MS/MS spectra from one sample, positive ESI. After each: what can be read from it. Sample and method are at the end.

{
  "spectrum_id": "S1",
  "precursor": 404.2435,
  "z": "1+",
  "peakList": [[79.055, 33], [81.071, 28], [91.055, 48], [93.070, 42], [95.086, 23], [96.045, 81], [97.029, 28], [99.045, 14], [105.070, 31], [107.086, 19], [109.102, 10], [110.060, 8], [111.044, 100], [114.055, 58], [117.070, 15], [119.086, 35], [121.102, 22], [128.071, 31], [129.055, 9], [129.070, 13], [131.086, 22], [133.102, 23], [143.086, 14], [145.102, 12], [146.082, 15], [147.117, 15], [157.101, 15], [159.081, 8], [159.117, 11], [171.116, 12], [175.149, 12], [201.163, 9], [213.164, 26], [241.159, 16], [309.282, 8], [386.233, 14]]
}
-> Likely formula C23H33NO5 ([M+H]+, ion C23H34NO5+). Estimated probability 0.82. Retention time: 371 s.
Peaks:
386.233: C23H32NO4+
241.159: C17H21O+
213.164: C16H21+
201.163: C15H21+
175.149: C13H19+
171.116: C13H15+
159.117: C12H15+
159.081: C11H11O+
157.101: C12H13+
147.117: C11H15+
146.082: C6H12NO3+
145.102: C11H13+
143.086: C11H11+
133.102: C10H13+
131.086: C10H11+
129.070: C10H9+
129.055: C6H9O3+
128.071: C6H10NO2+
121.102: C9H13+
119.086: C9H11+
117.070: C9H9+
114.055: C5H8NO2+
111.044: C6H7O2+
110.060: C6H8NO+
109.102: C8H13+
107.086: C8H11+
105.070: C8H9+
99.045: C5H7O2+
97.029: C5H5O2+
96.045: C5H6NO+
95.086: C7H11+
93.070: C7H9+
91.055: C7H7+
81.071: C6H9+
79.055: C6H7+

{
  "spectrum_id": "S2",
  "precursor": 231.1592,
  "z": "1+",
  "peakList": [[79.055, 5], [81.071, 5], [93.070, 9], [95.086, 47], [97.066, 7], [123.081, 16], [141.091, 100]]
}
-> Likely formula C12H22O4 ([M+H]+, ion C12H23O4+). Estimated probability 0.98. Retention time: 210 s.
Peaks:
141.091: C8H13O2+
123.081: C8H11O+
97.066: C6H9O+
95.086: C7H11+
93.070: C7H9+
81.071: C6H9+
79.055: C6H7+

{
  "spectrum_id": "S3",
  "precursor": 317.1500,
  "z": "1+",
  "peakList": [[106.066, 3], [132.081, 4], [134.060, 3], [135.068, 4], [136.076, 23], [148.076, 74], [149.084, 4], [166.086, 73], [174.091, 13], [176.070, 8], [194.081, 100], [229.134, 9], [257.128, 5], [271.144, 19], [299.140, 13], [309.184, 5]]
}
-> Likely formula C17H20N2O4 ([M+H]+, ion C17H21N2O4+). Estimated probability 0.85. Retention time: 229 s.
Peaks:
299.140: C17H19N2O3+
271.144: C16H19N2O2+
229.134: C14H17N2O+
194.081: C10H12NO3+
176.070: C10H10NO2+
174.091: C11H12NO+
166.086: C9H12NO2+
148.076: C9H10NO+
136.076: C8H10NO+
132.081: C9H10N+
Structure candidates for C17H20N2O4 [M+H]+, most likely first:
Cc1c(C=O)[nH]c(Cc2[nH]c(C=O)c(C)c2CCC(=O)O)c1C (in silico): 13%
Cc1c(C=O)[nH]c(Cc2[nH]c(C=O)c(CCC(=O)O)c2C)c1C (in silico): 3%
something else: 84%

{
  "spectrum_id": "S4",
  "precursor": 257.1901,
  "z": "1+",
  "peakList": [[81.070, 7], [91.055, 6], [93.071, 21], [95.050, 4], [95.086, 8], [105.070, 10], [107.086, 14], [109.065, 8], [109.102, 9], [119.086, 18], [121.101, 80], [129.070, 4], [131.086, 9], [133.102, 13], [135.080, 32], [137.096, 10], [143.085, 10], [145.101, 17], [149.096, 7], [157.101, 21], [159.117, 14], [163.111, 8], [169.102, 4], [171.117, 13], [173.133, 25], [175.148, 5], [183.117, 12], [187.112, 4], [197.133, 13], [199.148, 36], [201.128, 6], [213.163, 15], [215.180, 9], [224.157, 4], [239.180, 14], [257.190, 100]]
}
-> Ion formula C18H25O+; adduct and structure open. Estimated probability 1.00. Retention time: 306 s.
Peaks:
257.190: precursor
239.180: C18H23+
215.180: C16H23+
213.163: C16H21+
201.128: C14H17O+
199.148: C15H19+
197.133: C15H17+
187.112: C13H15O+
183.117: C14H15+
175.148: C13H19+
173.133: C13H17+
171.117: C13H15+
169.102: C13H13+
163.111: C11H15O+
159.117: C12H15+
157.101: C12H13+
149.096: C10H13O+
145.101: C11H13+
143.085: C11H11+
137.096: C9H13O+
135.080: C9H11O+
133.102: C10H13+
131.086: C10H11+
129.070: C10H9+
121.101: C9H13+
119.086: C9H11+
109.102: C8H13+
109.065: C7H9O+
107.086: C8H11+
105.070: C8H9+
95.086: C7H11+
95.050: C6H7O+
93.071: C7H9+
91.055: C7H7+
81.070: C6H9+

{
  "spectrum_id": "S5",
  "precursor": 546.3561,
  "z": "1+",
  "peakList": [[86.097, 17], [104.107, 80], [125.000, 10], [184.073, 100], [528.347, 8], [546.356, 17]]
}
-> LPC 20:3, C28H52NO7P, [M+H]+; lysophosphatidylcholine by its class-specific fragments. Retention time: 347 s.
Peaks:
546.356: precursor
528.347: C28H51NO6P+
184.073: C5H15NO4P+
125.000: C2H6O4P+
104.107: C5H14NO+
86.097: C5H12N+

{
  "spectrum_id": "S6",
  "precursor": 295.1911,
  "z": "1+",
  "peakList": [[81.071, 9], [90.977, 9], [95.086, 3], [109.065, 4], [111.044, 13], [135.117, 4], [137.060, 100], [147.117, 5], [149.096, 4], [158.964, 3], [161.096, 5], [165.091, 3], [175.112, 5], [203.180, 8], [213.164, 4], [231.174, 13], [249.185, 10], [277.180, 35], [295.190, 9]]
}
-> Ion formula C17H27O4+; adduct and structure open. Estimated probability 0.99. Retention time: 293 s.
Peaks:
295.190: precursor
277.180: C17H25O3+
249.185: C16H25O2+
231.174: C16H23O+
203.180: C15H23+
175.112: C12H15O+
161.096: C11H13O+
147.117: C11H15+
137.060: C8H9O2+
135.117: C10H15+
111.044: C6H7O2+
109.065: C7H9O+
81.071: C6H9+

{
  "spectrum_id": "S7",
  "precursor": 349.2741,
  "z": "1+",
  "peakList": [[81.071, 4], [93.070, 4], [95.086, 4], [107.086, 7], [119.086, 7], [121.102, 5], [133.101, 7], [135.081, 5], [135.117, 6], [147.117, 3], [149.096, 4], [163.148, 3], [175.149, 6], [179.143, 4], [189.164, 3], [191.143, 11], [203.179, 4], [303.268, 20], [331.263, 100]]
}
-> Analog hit: FA 18:3 | [M+H-H2O]+ | delta +88.0524 | +C4H8O2. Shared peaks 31, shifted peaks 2. Ion formula C22H37O3+. Treat the relationship as a lead only. Retention time: 351 s.
Peaks:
331.263: C22H35O2+
203.179: C15H23+
189.164: C14H21+
175.149: C13H19+
163.148: C12H19+
149.096: C10H13O+
147.117: C11H15+
135.117: C10H15+
135.081: C9H11O+
133.101: C10H13+
121.102: C9H13+
119.086: C9H11+
107.086: C8H11+
95.086: C7H11+
93.070: C7H9+
81.071: C6H9+

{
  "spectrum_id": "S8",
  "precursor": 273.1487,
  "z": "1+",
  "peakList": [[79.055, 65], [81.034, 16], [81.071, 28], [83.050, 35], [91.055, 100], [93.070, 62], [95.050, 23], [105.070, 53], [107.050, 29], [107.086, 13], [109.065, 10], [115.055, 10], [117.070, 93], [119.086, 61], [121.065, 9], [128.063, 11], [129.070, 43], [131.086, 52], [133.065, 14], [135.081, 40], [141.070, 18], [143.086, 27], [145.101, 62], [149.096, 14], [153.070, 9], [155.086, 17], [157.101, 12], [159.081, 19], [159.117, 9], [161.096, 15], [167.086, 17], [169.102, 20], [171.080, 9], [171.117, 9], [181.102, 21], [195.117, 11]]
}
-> Ion formula C17H21O3+; adduct and structure open. Estimated probability 1.00. Retention time: 312 s.
Peaks:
195.117: C15H15+
181.102: C14H13+
171.117: C13H15+
171.080: C12H11O+
169.102: C13H13+
167.086: C13H11+
161.096: C11H13O+
159.117: C12H15+
159.081: C11H11O+
157.101: C12H13+
155.086: C12H11+
153.070: C12H9+
149.096: C10H13O+
145.101: C11H13+
143.086: C11H11+
141.070: C11H9+
135.081: C9H11O+
133.065: C9H9O+
131.086: C10H11+
129.070: C10H9+
128.063: C10H8+•
121.065: C8H9O+
119.086: C9H11+
117.070: C9H9+
115.055: C9H7+
109.065: C7H9O+
107.086: C8H11+
107.050: C7H7O+
105.070: C8H9+
95.050: C6H7O+
93.070: C7H9+
91.055: C7H7+
83.050: C5H7O+
81.071: C6H9+
81.034: C5H5O+
79.055: C6H7+

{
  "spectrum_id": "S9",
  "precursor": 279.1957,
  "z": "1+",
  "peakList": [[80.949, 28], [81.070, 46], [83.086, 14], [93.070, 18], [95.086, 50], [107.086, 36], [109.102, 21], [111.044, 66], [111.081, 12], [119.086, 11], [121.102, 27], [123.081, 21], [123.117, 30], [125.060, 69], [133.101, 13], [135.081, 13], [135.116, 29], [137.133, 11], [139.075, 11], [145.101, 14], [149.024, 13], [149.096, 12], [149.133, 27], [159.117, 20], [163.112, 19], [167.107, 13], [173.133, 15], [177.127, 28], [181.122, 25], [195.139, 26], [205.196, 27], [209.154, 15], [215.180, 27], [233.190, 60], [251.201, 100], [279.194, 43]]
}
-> Ion formula C17H27O3+; adduct and structure open. Estimated probability 0.96. Retention time: 322 s.
Peaks:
279.194: precursor
251.201: C16H27O2+
233.190: C16H25O+
215.180: C16H23+
209.154: C13H21O2+
205.196: C15H25+
195.139: C12H19O2+
181.122: C11H17O2+
177.127: C12H17O+
173.133: C13H17+
167.107: C10H15O2+
163.112: C11H15O+
159.117: C12H15+
149.133: C11H17+
149.096: C10H13O+
145.101: C11H13+
139.075: C8H11O2+
137.133: C10H17+
135.116: C10H15+
135.081: C9H11O+
133.101: C10H13+
125.060: C7H9O2+
123.117: C9H15+
123.081: C8H11O+
121.102: C9H13+
119.086: C9H11+
111.081: C7H11O+
111.044: C6H7O2+
109.102: C8H13+
107.086: C8H11+
95.086: C7H11+
93.070: C7H9+
83.086: C6H11+
81.070: C6H9+

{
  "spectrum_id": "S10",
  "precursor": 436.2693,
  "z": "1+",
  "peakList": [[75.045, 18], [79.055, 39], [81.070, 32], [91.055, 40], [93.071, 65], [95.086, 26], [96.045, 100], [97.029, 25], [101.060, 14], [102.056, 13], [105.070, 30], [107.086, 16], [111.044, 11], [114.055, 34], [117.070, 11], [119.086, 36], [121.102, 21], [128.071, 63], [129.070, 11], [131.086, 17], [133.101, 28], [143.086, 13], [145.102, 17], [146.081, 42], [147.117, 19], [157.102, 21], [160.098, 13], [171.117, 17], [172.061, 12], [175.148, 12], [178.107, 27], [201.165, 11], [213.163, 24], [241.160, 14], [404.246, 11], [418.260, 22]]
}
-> Ion formula C24H38NO6+; adduct and structure open. Estimated probability 0.98. Retention time: 372 s.
Peaks:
418.260: C24H36NO5+
241.160: C17H21O+
201.165: C15H21+
178.107: C7H16NO4+
175.148: C13H19+
172.061: C7H10NO4+
171.117: C13H15+
160.098: C7H14NO3+
157.102: C12H13+
147.117: C11H15+
146.081: C6H12NO3+
145.102: C11H13+
143.086: C11H11+
133.101: C10H13+
131.086: C10H11+
129.070: C10H9+
128.071: C6H10NO2+
121.102: C9H13+
119.086: C9H11+
117.070: C9H9+
114.055: C5H8NO2+
111.044: C6H7O2+
107.086: C8H11+
105.070: C8H9+
102.056: C4H8NO2+
101.060: C5H9O2+
97.029: C5H5O2+
96.045: C5H6NO+
95.086: C7H11+
93.071: C7H9+
91.055: C7H7+
81.070: C6H9+
79.055: C6H7+
75.045: C3H7O2+

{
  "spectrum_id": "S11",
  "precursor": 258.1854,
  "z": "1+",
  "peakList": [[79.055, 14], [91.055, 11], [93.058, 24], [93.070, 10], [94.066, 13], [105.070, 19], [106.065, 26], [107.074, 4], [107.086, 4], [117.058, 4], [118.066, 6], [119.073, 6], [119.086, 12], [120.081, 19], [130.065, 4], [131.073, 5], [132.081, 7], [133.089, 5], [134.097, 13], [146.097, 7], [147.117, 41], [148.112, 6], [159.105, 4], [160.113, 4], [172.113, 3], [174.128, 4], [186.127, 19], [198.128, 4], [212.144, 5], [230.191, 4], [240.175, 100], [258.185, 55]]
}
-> Ion formula C17H24NO+; adduct and structure open. Estimated probability 0.99. Retention time: 210 s.
Peaks:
258.185: precursor
240.175: C17H22N+
230.191: C16H24N+
212.144: C15H18N+
186.127: C13H16N+
148.112: C10H14N+
147.117: C11H15+
146.097: C10H12N+
134.097: C9H12N+
132.081: C9H10N+
130.065: C9H8N+
120.081: C8H10N+
119.086: C9H11+
118.066: C8H8N+
107.086: C8H11+
106.065: C7H8N+
105.070: C8H9+
94.066: C6H8N+
93.070: C7H9+
93.058: C6H7N+•
91.055: C7H7+
79.055: C6H7+

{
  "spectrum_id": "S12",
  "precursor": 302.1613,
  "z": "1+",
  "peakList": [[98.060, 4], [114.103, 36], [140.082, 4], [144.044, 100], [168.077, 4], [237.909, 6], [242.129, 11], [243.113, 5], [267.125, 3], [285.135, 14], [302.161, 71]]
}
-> Likely formula C15H19N5O2 ([M+H]+, ion C15H20N5O2+). Estimated probability 0.97. Retention time: 188 s.
Peaks:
302.161: precursor
285.135: C15H17N4O2+
243.113: C14H15N2O2+
242.129: C14H16N3O+
168.077: C7H10N3O2+
144.044: C9H6NO+
140.082: C6H10N3O+
114.103: C5H12N3+
Structure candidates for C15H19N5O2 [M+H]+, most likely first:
N=C(N)NCCCCNC(=O)C(=O)c1c[nH]c2ccccc12 (in silico): 19%
something else: 81%

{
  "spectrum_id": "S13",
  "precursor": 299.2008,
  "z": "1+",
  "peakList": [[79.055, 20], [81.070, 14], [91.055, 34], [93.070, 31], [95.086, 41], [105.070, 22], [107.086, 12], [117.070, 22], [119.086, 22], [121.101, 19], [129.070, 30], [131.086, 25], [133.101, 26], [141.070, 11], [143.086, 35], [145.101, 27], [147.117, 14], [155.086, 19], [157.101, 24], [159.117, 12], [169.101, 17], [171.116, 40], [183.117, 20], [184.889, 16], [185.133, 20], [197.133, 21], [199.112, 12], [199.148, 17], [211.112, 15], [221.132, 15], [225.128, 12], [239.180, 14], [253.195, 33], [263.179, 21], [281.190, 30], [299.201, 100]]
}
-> Ion formula C20H27O2+; adduct and structure open. Estimated probability 1.00. Retention time: 321 s.
Peaks:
299.201: precursor
281.190: C20H25O+
253.195: C19H25+
239.180: C18H23+
225.128: C16H17O+
211.112: C15H15O+
199.148: C15H19+
199.112: C14H15O+
197.133: C15H17+
185.133: C14H17+
183.117: C14H15+
169.101: C13H13+
159.117: C12H15+
157.101: C12H13+
155.086: C12H11+
147.117: C11H15+
145.101: C11H13+
143.086: C11H11+
141.070: C11H9+
133.101: C10H13+
131.086: C10H11+
129.070: C10H9+
121.101: C9H13+
119.086: C9H11+
117.070: C9H9+
107.086: C8H11+
105.070: C8H9+
95.086: C7H11+
93.070: C7H9+
91.055: C7H7+
81.070: C6H9+
79.055: C6H7+

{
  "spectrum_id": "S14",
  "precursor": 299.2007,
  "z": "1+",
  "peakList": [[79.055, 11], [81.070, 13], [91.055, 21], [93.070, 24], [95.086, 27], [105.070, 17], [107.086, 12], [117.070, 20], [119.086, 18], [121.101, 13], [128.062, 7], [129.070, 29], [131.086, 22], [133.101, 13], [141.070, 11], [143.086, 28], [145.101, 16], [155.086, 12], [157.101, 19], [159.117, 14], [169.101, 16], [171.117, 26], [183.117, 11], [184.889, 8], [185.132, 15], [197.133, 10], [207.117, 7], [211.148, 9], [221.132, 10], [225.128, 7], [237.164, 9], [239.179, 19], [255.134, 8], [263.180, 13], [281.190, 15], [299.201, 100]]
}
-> Ion formula C20H27O2+; adduct and structure open. Estimated probability 1.00. Retention time: 289 s.
Peaks:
299.201: precursor
281.190: C20H25O+
263.180: C20H23+
237.164: C18H21+
225.128: C16H17O+
221.132: C17H17+
211.148: C16H19+
197.133: C15H17+
185.132: C14H17+
183.117: C14H15+
171.117: C13H15+
169.101: C13H13+
159.117: C12H15+
157.101: C12H13+
155.086: C12H11+
145.101: C11H13+
143.086: C11H11+
141.070: C11H9+
133.101: C10H13+
131.086: C10H11+
129.070: C10H9+
128.062: C10H8+•
121.101: C9H13+
119.086: C9H11+
117.070: C9H9+
107.086: C8H11+
105.070: C8H9+
95.086: C7H11+
93.070: C7H9+
91.055: C7H7+
81.070: C6H9+
79.055: C6H7+

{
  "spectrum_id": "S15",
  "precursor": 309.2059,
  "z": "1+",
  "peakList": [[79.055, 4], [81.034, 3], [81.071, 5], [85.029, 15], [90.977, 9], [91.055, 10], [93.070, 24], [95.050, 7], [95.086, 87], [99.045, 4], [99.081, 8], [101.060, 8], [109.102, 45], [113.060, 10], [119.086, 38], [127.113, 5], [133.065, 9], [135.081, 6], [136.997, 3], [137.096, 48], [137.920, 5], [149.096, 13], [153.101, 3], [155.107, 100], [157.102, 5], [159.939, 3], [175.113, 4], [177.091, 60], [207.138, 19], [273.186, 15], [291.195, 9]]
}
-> Ion formula C18H29O4+; adduct and structure open. Estimated probability 0.99. Retention time: 322 s.
Peaks:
273.186: C18H25O2+
207.138: C13H19O2+
177.091: C11H13O2+
157.102: C12H13+
155.107: C9H15O2+
149.096: C10H13O+
137.096: C9H13O+
135.081: C9H11O+
133.065: C9H9O+
127.113: C8H15O+
119.086: C9H11+
113.060: C6H9O2+
109.102: C8H13+
101.060: C5H9O2+
99.081: C6H11O+
95.086: C7H11+
95.050: C6H7O+
93.070: C7H9+
91.055: C7H7+
85.029: C4H5O2+
81.071: C6H9+
79.055: C6H7+

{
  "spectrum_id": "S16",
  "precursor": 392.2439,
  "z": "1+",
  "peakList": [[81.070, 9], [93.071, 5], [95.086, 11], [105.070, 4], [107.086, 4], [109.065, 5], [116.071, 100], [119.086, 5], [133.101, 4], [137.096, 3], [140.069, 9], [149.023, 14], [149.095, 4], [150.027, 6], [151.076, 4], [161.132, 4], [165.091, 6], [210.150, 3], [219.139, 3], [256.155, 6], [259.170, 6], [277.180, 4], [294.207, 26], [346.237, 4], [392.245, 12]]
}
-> Ion formula C22H34NO5+; adduct and structure open. Estimated probability 0.99. Retention time: 282 s.
Peaks:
392.245: precursor
294.207: C17H28NO3+
277.180: C17H25O3+
259.170: C17H23O2+
256.155: C13H22NO4+
165.091: C10H13O2+
151.076: C9H11O2+
149.023: C8H5O3+
119.086: C9H11+
116.071: C5H10NO2+
109.065: C7H9O+
105.070: C8H9+
95.086: C7H11+
93.071: C7H9+
81.070: C6H9+

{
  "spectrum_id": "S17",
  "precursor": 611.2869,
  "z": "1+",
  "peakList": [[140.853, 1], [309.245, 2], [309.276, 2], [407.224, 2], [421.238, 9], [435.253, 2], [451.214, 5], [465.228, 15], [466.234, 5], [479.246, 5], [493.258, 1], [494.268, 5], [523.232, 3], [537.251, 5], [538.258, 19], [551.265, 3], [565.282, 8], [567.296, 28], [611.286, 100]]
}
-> Likely formula C35H38N4O6 ([M+H]+, ion C35H39N4O6+). Class: Tetrapyrroles and derivatives. Estimated probability 0.97. Retention time: 381 s.
Peaks:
611.286: precursor
567.296: C34H39N4O4+
565.282: C34H37N4O4+
551.265: C33H35N4O4+
538.258: C32H34N4O4+•
537.251: C32H33N4O4+
479.246: C30H31N4O2+
466.234: C26H32N3O5+
465.228: C28H33O6+
421.238: C27H33O4+
Structure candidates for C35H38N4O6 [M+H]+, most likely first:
CCC1=C(C)C2=NC1=CC1=NC(=C(CC(=O)OC)C3=NC(=CC4=NC(=C2)C(CC)=C4C)C(C)C3CCC(=O)O)C(C(=O)O)=C1C (in silico): 6%
CCC1c2cc3[nH]c4c(c3C)C(=O)C(C(=O)O)c4c3nc(cc4[nH]c(cc(n2)C1C)c(C(C)=O)c4C)C(C)C3CCC(=O)OC: 6%
something else: 88%

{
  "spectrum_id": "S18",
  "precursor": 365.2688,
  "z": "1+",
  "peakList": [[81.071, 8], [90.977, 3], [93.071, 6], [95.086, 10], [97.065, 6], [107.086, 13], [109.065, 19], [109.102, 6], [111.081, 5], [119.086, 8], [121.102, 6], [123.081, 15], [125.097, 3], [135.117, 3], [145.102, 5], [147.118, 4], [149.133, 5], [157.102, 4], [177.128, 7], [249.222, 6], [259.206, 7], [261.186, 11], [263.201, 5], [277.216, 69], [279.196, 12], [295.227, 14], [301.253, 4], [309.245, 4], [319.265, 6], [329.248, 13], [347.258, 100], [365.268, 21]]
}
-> Ion formula C22H37O4+; adduct and structure open. Estimated probability 0.99. Retention time: 356 s.
Peaks:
365.268: precursor
347.258: C22H35O3+
329.248: C22H33O2+
319.265: C21H35O2+
301.253: C21H33O+
295.227: C18H31O3+
279.196: C17H27O3+
277.216: C18H29O2+
263.201: C17H27O2+
261.186: C17H25O2+
259.206: C18H27O+
249.222: C17H29O+
177.128: C12H17O+
149.133: C11H17+
145.102: C11H13+
123.081: C8H11O+
121.102: C9H13+
119.086: C9H11+
111.081: C7H11O+
109.102: C8H13+
109.065: C7H9O+
107.086: C8H11+
97.065: C6H9O+
95.086: C7H11+
93.071: C7H9+
81.071: C6H9+

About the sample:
Organism: Stachytarpheta cayennensis
Instrument: Q Exactive
Latitude and longitude as deposited: 21.64 N, 158.07 W
Method: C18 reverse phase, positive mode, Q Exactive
Extract: methanol-water (4:1)
Material: plant
Dataset: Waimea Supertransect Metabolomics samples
